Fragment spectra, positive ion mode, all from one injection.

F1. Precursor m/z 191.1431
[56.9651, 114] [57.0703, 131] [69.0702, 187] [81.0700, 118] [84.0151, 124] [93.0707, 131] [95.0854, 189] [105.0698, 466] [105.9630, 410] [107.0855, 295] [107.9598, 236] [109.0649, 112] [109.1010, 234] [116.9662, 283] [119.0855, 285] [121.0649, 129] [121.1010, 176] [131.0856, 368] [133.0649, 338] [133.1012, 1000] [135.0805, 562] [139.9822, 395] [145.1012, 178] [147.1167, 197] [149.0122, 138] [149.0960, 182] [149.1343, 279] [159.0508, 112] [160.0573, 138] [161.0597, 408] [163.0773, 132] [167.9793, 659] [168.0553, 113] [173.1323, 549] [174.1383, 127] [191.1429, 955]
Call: The ion is C13H19O+. (p = 1.00). Elutes at 2.5 min.
Assigned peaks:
57.0703 C4H9+ (C9H10O lost)
69.0702 C5H9+ (C8H10O lost)
81.0700 C6H9+ (C7H10O lost)
93.0707 C7H9+ (C6H10O lost)
95.0854 C7H11+ (C6H8O lost)
105.0698 C8H9+ (C5H10O lost)
107.0855 C8H11+ (C5H8O lost)
109.0649 C7H9O+ (C6H10 lost)
109.1010 C8H13+ (C5H6O lost)
119.0855 C9H11+ (C4H8O lost)
121.0649 C8H9O+ (C5H10 lost)
121.1010 C9H13+ (C4H6O lost)
131.0856 C10H11+ (C3H8O lost)
133.0649 C9H9O+ (C4H10 lost)
133.1012 C10H13+ (C3H6O lost)
135.0805 C9H11O+ (C4H8 lost)
145.1012 C11H13+ (C2H6O lost)
147.1167 C11H15+ (C2H4O lost)
149.0960 C10H13O+ (C3H6 lost)
173.1323 C13H17+ (H2O lost)
191.1429 C13H19O+ (precursor)

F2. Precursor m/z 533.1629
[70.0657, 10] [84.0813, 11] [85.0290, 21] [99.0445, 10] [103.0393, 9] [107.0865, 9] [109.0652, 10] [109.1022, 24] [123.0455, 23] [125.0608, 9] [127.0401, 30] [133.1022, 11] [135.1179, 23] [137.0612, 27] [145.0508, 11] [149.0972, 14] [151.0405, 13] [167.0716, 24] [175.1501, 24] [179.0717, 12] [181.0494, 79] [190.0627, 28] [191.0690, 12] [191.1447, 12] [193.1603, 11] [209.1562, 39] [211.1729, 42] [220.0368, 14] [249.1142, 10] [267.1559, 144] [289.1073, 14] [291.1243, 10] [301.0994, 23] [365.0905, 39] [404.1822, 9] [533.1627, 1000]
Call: Likely formula C24H30O12 ([M+Na]+, ion C24H30NaO12+). Class: Tannins. (p = 0.95). Elutes at 2.5 min.
Assigned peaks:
85.0290 C4H5O2+
99.0445 C5H7O2+
103.0393 C4H7O3+
107.0865 C8H11+
109.0652 C7H9O+
109.1022 C8H13+
125.0608 C7H9O2+
127.0401 C6H7O3+
133.1022 C10H13+
135.1179 C10H15+
149.0972 C10H13O+
181.0494 C9H9O4+
267.1559 C13H24NaO4+
289.1073 C16H17O5+
291.1243 C16H19O5+
533.1627 C24H30NaO12+ (precursor)

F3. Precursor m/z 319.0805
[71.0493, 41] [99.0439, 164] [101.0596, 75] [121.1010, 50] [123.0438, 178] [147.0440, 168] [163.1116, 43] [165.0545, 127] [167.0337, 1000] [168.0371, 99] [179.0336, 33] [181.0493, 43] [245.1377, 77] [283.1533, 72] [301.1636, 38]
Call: Likely formula C16H14O7 ([M+H]+, ion C16H15O7+). Class: Flavonoids. (p = 0.97). Elutes at 2.6 min.
Chance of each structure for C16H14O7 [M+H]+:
0.09 O=Cc1c(O)cc(O)c2c1OC(c1ccc(O)c(O)c1)C(O)C2
0.08 O=Cc1c(O)cc2c(c1O)CC(O)C(c1ccc(O)c(O)c1)O2
0.83 none of these
Assigned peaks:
71.0493 C4H7O+
99.0439 C5H7O2+
101.0596 C5H9O2+
123.0438 C7H7O2+ (C9H8O5 lost)
147.0440 C9H7O2+ (C7H8O5 lost)
165.0545 C9H9O3+ (C7H6O4 lost)
167.0337 C8H7O4+ (C8H8O3 lost)
181.0493 C9H9O4+ (C7H6O3 lost)

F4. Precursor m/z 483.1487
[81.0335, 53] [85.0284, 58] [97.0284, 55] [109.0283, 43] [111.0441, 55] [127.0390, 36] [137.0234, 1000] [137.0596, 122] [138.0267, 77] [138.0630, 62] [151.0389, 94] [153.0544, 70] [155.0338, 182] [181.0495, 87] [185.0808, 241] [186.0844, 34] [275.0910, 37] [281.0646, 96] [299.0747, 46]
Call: Level 3: related to the [M+H]+ ion of [(2R,3S,4S,5R,6S)-6-(3,4-dihydroxybenzoyl)oxy-3,4,5-trihydroxyoxan-2-yl]methyl 3,4-dihydroxybenzoate, O=C(OCC1OC(OC(=O)c2ccc(O)c(O)c2)C(O)C(O)C1O)c1ccc(O)c(O)c1, with +C2H6 (+30.0470 Da). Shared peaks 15, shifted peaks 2. Ion C22H27O12+, neutral C22H26O12. The formula is firmer than the structure. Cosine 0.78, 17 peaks. Elutes at 2.6 min.
Assigned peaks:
81.0335 C5H5O+
85.0284 C4H5O2+
97.0284 C5H5O2+
109.0283 C6H5O2+
111.0441 C6H7O2+
127.0390 C6H7O3+
137.0234 C7H5O3+
137.0596 C8H9O2+
155.0338 C7H7O4+
185.0808 C9H13O4+
281.0646 C13H13O7+

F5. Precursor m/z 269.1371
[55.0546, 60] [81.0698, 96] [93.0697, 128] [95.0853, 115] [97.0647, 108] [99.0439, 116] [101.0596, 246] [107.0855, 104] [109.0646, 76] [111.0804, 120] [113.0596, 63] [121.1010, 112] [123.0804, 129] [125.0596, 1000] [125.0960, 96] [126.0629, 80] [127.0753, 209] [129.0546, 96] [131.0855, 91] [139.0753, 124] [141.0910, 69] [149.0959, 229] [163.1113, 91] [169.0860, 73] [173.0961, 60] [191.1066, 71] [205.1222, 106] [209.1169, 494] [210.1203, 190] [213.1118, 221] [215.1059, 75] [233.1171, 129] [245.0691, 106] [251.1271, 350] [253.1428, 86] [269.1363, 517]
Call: The ion is C14H21O5+. (p = 0.93). Elutes at 2.6 min.
Assigned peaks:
55.0546 C4H7+
81.0698 C6H9+ (C8H12O5 lost)
93.0697 C7H9+ (C7H12O5 lost)
95.0853 C7H11+ (C7H10O5 lost)
97.0647 C6H9O+ (C8H12O4 lost)
99.0439 C5H7O2+ (C9H14O3 lost)
101.0596 C5H9O2+ (C9H12O3 lost)
107.0855 C8H11+ (C6H10O5 lost)
109.0646 C7H9O+ (C7H12O4 lost)
111.0804 C7H11O+ (C7H10O4 lost)
113.0596 C6H9O2+ (C8H12O3 lost)
121.1010 C9H13+ (C5H8O5 lost)
125.0596 C7H9O2+ (C7H12O3 lost)
127.0753 C7H11O2+ (C7H10O3 lost)
129.0546 C6H9O3+ (C8H12O2 lost)
131.0855 C10H11+ (C4H10O5 lost)
139.0753 C8H11O2+ (C6H10O3 lost)
141.0910 C8H13O2+ (C6H8O3 lost)
149.0959 C10H13O+ (C4H8O4 lost)
163.1113 C11H15O+ (C3H6O4 lost)
169.0860 C9H13O3+ (C5H8O2 lost)
173.0961 C12H13O+ (C2H8O4 lost)
191.1066 C12H15O2+ (C2H6O3 lost)
205.1222 C13H17O2+ (CH2O2 + H2O lost)
209.1169 C12H17O3+ (C2H4O2 lost)
213.1118 C11H17O4+ (C3H4O lost)
215.1059 C14H15O2+ (3 H2O lost)
233.1171 C14H17O3+ (2 H2O lost)
251.1271 C14H19O4+ (H2O lost)
269.1363 C14H21O5+ (precursor)

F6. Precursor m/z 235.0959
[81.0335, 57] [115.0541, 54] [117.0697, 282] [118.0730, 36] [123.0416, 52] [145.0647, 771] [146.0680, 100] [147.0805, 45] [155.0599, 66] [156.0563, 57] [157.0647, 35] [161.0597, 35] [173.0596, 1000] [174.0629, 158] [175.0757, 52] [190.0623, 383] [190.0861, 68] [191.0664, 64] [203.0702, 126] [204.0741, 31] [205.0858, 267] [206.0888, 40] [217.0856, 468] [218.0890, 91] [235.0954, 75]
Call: The ion is C13H15O4+. (p = 1.00). Elutes at 2.6 min.
Assigned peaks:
81.0335 C5H5O+ (C8H10O3 lost)
115.0541 C9H7+ (C4H8O4 lost)
117.0697 C9H9+ (C4H6O4 lost)
145.0647 C10H9O+ (C3H6O3 lost)
147.0805 C10H11O+ (C3H4O3 lost)
173.0596 C11H9O2+ (C2H6O2 lost)
175.0757 C11H11O2+ (C2H4O2 lost)
203.0702 C12H11O3+ (CH4O lost)
205.0858 C12H13O3+ (CH2O lost)
217.0856 C13H13O3+ (H2O lost)
235.0954 C13H15O4+ (precursor)

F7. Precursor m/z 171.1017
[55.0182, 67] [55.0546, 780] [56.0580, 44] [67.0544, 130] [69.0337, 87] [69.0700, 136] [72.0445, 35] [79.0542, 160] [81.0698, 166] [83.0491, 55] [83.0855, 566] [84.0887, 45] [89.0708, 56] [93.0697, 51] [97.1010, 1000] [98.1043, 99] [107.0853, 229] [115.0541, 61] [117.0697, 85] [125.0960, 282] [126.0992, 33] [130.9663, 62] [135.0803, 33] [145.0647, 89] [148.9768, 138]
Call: The ion is C9H15O3+. Class: Lactones. (p = 1.00). Elutes at 2.6 min.
Assigned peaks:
55.0182 C3H3O+ (C6H12O2 lost)
55.0546 C4H7+ (C5H8O3 lost)
67.0544 C5H7+ (C4H8O3 lost)
69.0337 C4H5O+ (C5H10O2 lost)
69.0700 C5H9+ (C4H6O3 lost)
79.0542 C6H7+ (C3H8O3 lost)
81.0698 C6H9+ (C3H6O3 lost)
83.0491 C5H7O+ (C4H8O2 lost)
83.0855 C6H11+ (C3H4O3 lost)
93.0697 C7H9+ (C2H6O3 lost)
97.1010 C7H13+ (C2H2O3 lost)
107.0853 C8H11+ (CH2O2 + H2O lost)
117.0697 C9H9+ (3 H2O lost)

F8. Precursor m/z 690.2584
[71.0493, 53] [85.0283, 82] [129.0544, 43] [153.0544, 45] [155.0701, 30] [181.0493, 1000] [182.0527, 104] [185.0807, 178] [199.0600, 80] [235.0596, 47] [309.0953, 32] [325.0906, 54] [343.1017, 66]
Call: Likely formula C30H40O17 ([M+NH4]+, ion C30H44NO17+). Class: Tannins. (p = 0.99). Elutes at 2.6 min.
Chance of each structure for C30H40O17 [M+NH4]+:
0.07 COc1cc(OC)c(OC2OC(COC(=O)c3cc(OC)c(OC4OC(C)C(O)C(O)C4O)c(OC)c3)C(O)C(O)C2O)c(OC)c1 (in silico)
0.06 COc1cc(OC2OC(COC(=O)c3cc(OC)c(OC4OC(C)C(O)C(O)C4O)c(OC)c3)C(O)C(O)C2O)cc(OC)c1OC (in silico)
0.87 none of these
Assigned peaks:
71.0493 C4H7O+
85.0283 C4H5O2+
129.0544 C6H9O3+
153.0544 C8H9O3+
181.0493 C9H9O4+
185.0807 C9H13O4+
199.0600 C9H11O5+
235.0596 C12H11O5+
325.0906 C15H17O8+
343.1017 C15H19O9+

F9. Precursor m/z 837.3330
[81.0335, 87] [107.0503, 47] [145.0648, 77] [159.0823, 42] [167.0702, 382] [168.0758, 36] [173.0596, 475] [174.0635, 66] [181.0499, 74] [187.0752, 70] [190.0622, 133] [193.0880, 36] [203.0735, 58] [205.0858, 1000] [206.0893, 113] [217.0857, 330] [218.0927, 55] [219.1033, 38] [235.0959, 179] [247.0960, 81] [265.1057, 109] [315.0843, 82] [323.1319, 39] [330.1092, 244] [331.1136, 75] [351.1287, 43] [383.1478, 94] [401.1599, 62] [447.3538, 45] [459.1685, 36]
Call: The ion is C44H53O16+. (p = 1.00). Elutes at 2.6 min.
Chance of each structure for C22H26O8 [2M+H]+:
0.30 syringaresinol, COc1cc(C2OCC3C(c4cc(OC)c(O)c(OC)c4)OCC23)cc(OC)c1O
0.70 none of these
Assigned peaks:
81.0335 C5H5O+
107.0503 C7H7O+
145.0648 C10H9O+
167.0702 C9H11O3+
173.0596 C11H9O2+
181.0499 C9H9O4+
187.0752 C12H11O2+
205.0858 C12H13O3+
217.0857 C13H13O3+
235.0959 C13H15O4+
247.0960 C14H15O4+
265.1057 C14H17O5+
315.0843 C17H15O6+
351.1287 C14H23O10+
383.1478 C22H23O6+
401.1599 C22H25O7+

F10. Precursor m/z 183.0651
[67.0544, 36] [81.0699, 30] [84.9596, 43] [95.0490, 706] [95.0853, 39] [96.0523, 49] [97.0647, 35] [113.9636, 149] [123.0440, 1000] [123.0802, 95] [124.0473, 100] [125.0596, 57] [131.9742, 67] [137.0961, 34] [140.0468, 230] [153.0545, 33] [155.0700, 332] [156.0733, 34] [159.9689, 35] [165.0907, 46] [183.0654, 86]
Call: Likely formula C9H10O4 ([M+H]+, ion C9H11O4+). (p = 0.97). Elutes at 2.6 min.
Chance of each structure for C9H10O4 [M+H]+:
0.14 Syringaldehyde, COc1cc(C=O)cc(OC)c1O
0.03 5-hydroxy-2,4-dimethoxybenzaldehyde, COc1cc(OC)c(C=O)cc1O
0.03 4-hydroxy-2,5-dimethoxybenzaldehyde, COc1cc(C=O)c(OC)cc1O
0.80 none of these
Assigned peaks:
95.0490 C6H7O+ (C3H4O3 lost)
123.0440 C7H7O2+ (C2H4O2 lost)
125.0596 C7H9O2+ (C2H2O2 lost)
155.0700 C8H11O3+ (CO lost)
183.0654 C9H11O4+ (precursor)

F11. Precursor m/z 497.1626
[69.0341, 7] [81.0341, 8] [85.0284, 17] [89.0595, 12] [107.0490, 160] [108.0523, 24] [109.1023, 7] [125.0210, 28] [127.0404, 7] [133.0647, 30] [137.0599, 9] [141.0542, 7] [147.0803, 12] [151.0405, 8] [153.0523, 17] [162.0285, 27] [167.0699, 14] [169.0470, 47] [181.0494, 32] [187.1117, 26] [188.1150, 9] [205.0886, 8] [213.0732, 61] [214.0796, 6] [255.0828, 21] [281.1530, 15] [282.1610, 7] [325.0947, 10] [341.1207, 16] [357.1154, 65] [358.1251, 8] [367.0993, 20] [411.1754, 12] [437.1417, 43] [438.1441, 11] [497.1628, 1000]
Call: Likely formula C21H30O12 ([M+Na]+, ion C21H30NaO12+). (p = 0.97). Elutes at 2.7 min.
Assigned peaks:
69.0341 C4H5O+
81.0341 C5H5O+
85.0284 C4H5O2+
89.0595 C4H9O2+
107.0490 C7H7O+
109.1023 C8H13+
125.0210 C4H6NaO3+
133.0647 C9H9O+
137.0599 C8H9O2+
141.0542 C7H9O3+
147.0803 C10H11O+
153.0523 C6H10NaO3+
167.0699 C9H11O3+
169.0470 C6H10NaO4+
181.0494 C9H9O4+
187.1117 C13H15O+
213.0732 C8H14NaO5+
255.0828 C10H16NaO6+
437.1417 C19H26NaO10+ (C2H4O2 lost)
497.1628 C21H30NaO12+ (precursor)

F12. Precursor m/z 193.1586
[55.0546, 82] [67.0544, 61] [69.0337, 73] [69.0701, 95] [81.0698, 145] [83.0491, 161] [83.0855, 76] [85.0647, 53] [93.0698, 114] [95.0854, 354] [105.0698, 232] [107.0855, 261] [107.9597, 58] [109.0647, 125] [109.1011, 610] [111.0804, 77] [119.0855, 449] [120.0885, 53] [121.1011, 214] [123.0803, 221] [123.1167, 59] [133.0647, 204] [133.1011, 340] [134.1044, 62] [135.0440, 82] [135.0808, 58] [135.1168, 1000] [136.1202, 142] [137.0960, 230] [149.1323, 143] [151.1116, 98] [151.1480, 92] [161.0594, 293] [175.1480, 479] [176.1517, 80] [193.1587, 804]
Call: The ion is C13H21O+. (p = 1.00). Elutes at 2.7 min.
Assigned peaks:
55.0546 C4H7+ (C9H14O lost)
67.0544 C5H7+ (C8H14O lost)
69.0337 C4H5O+ (C9H16 lost)
69.0701 C5H9+ (C8H12O lost)
81.0698 C6H9+ (C7H12O lost)
83.0491 C5H7O+ (C8H14 lost)
83.0855 C6H11+ (C7H10O lost)
85.0647 C5H9O+ (C8H12 lost)
93.0698 C7H9+ (C6H12O lost)
95.0854 C7H11+ (C6H10O lost)
105.0698 C8H9+ (C5H12O lost)
107.0855 C8H11+ (C5H10O lost)
109.0647 C7H9O+ (C6H12 lost)
109.1011 C8H13+ (C5H8O lost)
111.0804 C7H11O+ (C6H10 lost)
119.0855 C9H11+ (C4H10O lost)
121.1011 C9H13+ (C4H8O lost)
123.1167 C9H15+ (C4H6O lost)
133.1011 C10H13+ (C3H8O lost)
135.0808 C9H11O+ (C4H10 lost)
135.1168 C10H15+ (C3H6O lost)
137.0960 C9H13O+ (C4H8 lost)
149.1323 C11H17+ (C2H4O lost)
151.1116 C10H15O+ (C3H6 lost)
151.1480 C11H19+ (C2H2O lost)
175.1480 C13H19+ (H2O lost)
193.1587 C13H21O+ (precursor)

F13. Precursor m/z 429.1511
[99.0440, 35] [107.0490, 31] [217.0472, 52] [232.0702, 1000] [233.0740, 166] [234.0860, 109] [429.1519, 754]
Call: Likely formula C21H26O8 ([M+Na]+, ion C21H26NaO8+). (p = 0.95). Elutes at 2.7 min.
Chance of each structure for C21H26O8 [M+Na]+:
0.16 COc1cc(C(O)C(CO)Oc2c(OC)cc(C=CCO)cc2OC)ccc1O
0.84 none of these
Assigned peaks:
217.0472 C10H10NaO4+
429.1519 C21H26NaO8+ (precursor)

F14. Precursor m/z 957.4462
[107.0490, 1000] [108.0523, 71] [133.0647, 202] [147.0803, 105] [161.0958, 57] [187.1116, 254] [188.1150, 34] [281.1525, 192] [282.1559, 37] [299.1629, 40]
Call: The ion is C50H69O18+. (p = 0.93). Elutes at 2.7 min.
Chance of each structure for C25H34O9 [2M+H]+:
0.30 OCC1OC(OC(CCc2ccc(O)cc2)CC(O)CCc2ccc(O)cc2)C(O)C(O)C1O
0.70 none of these
Assigned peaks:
107.0490 C7H7O+
133.0647 C9H9O+
147.0803 C10H11O+
161.0958 C11H13O+
187.1116 C13H15O+
281.1525 C19H21O2+
299.1629 C19H23O3+

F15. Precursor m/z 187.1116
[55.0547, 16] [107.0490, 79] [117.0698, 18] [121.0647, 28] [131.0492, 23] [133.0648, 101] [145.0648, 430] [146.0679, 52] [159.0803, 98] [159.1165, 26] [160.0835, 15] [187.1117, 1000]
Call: The ion is C13H15O+. (p = 0.97). Elutes at 2.7 min.
Assigned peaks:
107.0490 C7H7O+ (C6H8 lost)
117.0698 C9H9+ (C4H6O lost)
121.0647 C8H9O+ (C5H6 lost)
131.0492 C9H7O+ (C4H8 lost)
133.0648 C9H9O+ (C4H6 lost)
145.0648 C10H9O+ (C3H6 lost)
159.0803 C11H11O+ (C2H4 lost)
159.1165 C12H15+ (CO lost)
187.1117 C13H15O+ (precursor)

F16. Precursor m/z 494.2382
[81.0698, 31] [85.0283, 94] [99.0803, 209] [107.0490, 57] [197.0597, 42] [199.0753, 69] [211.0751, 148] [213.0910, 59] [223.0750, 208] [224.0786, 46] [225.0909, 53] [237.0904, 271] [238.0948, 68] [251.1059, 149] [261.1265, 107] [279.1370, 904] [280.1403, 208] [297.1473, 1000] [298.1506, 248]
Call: Likely formula C25H32O9 ([M+NH4]+, ion C25H36NO9+). (p = 1.00). Elutes at 2.8 min.
Assigned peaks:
85.0283 C4H5O2+
99.0803 C6H11O+
107.0490 C7H7O+
197.0597 C13H9O2+
199.0753 C13H11O2+
211.0751 C14H11O2+
213.0910 C14H13O2+
223.0750 C15H11O2+
225.0909 C15H13O2+
237.0904 C16H13O2+
251.1059 C17H15O2+
261.1265 C19H17O+
297.1473 C19H21O3+ (C6H15NO6 lost)

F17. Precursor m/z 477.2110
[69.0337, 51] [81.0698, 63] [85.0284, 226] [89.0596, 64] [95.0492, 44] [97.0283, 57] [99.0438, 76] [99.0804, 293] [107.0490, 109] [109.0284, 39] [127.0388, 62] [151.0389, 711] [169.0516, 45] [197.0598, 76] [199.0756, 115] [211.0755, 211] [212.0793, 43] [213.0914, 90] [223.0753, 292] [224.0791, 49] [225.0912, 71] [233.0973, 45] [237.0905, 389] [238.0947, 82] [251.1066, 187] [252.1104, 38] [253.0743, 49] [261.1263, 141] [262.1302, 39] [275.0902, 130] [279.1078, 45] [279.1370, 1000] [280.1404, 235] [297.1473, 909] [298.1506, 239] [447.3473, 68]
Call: Likely formula C25H32O9 ([M+H]+, ion C25H33O9+). (p = 0.97). Elutes at 2.9 min.
Assigned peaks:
69.0337 C4H5O+
81.0698 C6H9+
85.0284 C4H5O2+
89.0596 C4H9O2+
95.0492 C6H7O+
97.0283 C5H5O2+
99.0438 C5H7O2+
99.0804 C6H11O+
107.0490 C7H7O+
127.0388 C6H7O3+
151.0389 C8H7O3+
197.0598 C13H9O2+
199.0756 C13H11O2+
211.0755 C14H11O2+
213.0914 C14H13O2+
223.0753 C15H11O2+
225.0912 C15H13O2+
233.0973 C17H13O+
237.0905 C16H13O2+
251.1066 C17H15O2+
261.1263 C19H17O+
275.0902 C15H15O5+
279.1078 C11H19O8+ (C14H14O lost)
279.1370 C19H19O2+ (C6H14O7 lost)
297.1473 C19H21O3+ (C6H12O6 lost)

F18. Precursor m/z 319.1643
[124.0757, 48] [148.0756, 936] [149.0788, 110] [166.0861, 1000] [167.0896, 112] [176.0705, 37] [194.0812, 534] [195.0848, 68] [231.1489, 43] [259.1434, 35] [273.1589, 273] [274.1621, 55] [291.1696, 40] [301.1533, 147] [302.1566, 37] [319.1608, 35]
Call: Likely formula C17H22N2O4 ([M+H]+, ion C17H23N2O4+). (p = 0.96). Elutes at 2.9 min.
Assigned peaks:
124.0757 C7H10NO+ (C10H13NO3 lost)
148.0756 C9H10NO+ (C8H13NO3 lost)
166.0861 C9H12NO2+ (C8H11NO2 lost)
194.0812 C10H12NO3+ (C7H11NO lost)
231.1489 C14H19N2O+ (C3H4O3 lost)
273.1589 C16H21N2O2+ (CH2O2 lost)
301.1533 C17H21N2O3+ (H2O lost)

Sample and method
Source: Homo sapiens
Instrument: Q Exactive
Study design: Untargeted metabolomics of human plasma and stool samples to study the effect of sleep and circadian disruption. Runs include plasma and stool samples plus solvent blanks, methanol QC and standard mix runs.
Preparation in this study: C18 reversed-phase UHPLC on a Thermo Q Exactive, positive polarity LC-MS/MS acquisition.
Run details: method: C18 RP-UHPLC, positive mode, Q Exactive; material: feces
Dataset: ONR HumanStudy
